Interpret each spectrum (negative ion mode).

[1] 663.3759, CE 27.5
59.0139:6.2 = C2H3O2-
71.0139:2.1
85.0296:1.5
89.0246:1.5
101.0246:1.3
113.0247:4.0 = C5H5O3-
437.3060:2.1
439.3225:3.9
457.3328:100.0 = C29H45O4-
458.3362:8.5
471.3485:2.3
483.3119:1.3
501.3230:14.0 = C30H45O6-
502.3244:1.1
543.3340:15.6 = C32H47O7-
544.3400:1.3
573.3458:1.4
603.3536:1.5
Interpretation: Likely formula C36H56O11 ([M-H]-, ion C36H55O11-). Estimated probability 0.99.

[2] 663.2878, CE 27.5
59.0138:100.0 = C2H3O2-
71.0139:55.2 = C3H3O2-
73.0295:36.9 = C3H5O2-
83.0139:13.3 = C4H3O2-
85.0296:53.7 = C4H5O2-
89.0246:41.3 = C3H5O3-
101.0246:40.6 = C4H5O3-
113.0246:41.4 = C5H5O3-
119.0353:20.8 = C4H7O4-
123.0452:11.4 = C7H7O2-
129.0197:18.1 = C5H5O4-
161.0246:10.9 = C9H5O3-
161.0456:14.5 = C6H9O5-
167.0350:22.0 = C8H7O4-
168.0385:9.9
179.0558:14.1 = C6H11O6-
559.2766:26.3 = C27H43O12-
577.2874:24.8 = C27H45O13- loss of C3H2O3
Interpretation: Likely formula C30H48O16 ([M-H]-, ion C30H47O16-). Estimated probability 0.93.

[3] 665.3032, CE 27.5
55.0188:5.8 = C3H3O-
59.0139:100.0 = C2H3O2-
71.0139:65.9 = C3H3O2-
73.0294:20.9 = C3H5O2-
83.0138:7.8 = C4H3O2-
85.0296:30.2 = C4H5O2-
87.0088:7.9 = C3H3O3-
89.0246:24.5 = C3H5O3-
95.0138:6.9 = C5H3O2-
101.0246:34.5 = C4H5O3-
113.0247:30.5 = C5H5O3-
119.0349:11.0 = C4H7O4-
161.0457:11.6 = C6H9O5-
399.2403:7.3 = C21H35O7-
417.2491:12.1 = C21H37O8-
561.2917:99.4 = C27H45O12-
579.3030:73.3 = C27H47O13- loss of C3H2O3
621.3146:20.9 = C29H49O14- loss of CO2
Interpretation: Composition C30H49O16-; not identified further. Estimated probability 0.95.

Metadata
Source given for the study: Leonurus japonicus
Acquired on: Q Exactive
Title: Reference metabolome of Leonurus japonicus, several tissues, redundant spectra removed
